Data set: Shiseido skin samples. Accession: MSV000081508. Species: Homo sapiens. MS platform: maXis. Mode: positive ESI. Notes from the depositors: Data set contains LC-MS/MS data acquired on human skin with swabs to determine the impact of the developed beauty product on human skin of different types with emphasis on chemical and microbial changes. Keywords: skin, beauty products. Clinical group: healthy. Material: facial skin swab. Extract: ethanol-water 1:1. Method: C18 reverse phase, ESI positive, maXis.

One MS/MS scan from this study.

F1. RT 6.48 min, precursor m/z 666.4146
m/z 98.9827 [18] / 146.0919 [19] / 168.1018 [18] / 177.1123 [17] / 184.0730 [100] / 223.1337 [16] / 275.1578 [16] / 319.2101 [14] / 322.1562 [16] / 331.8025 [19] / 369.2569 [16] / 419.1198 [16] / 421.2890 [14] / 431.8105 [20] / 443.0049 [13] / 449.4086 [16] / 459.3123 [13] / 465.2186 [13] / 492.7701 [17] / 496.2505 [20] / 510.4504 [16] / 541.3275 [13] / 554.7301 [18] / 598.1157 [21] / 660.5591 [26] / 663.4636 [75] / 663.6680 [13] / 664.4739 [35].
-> Level 3: PC 28:6 | C36H60NO8P | [M+H]+. Only the total of carbons and double bonds is known.
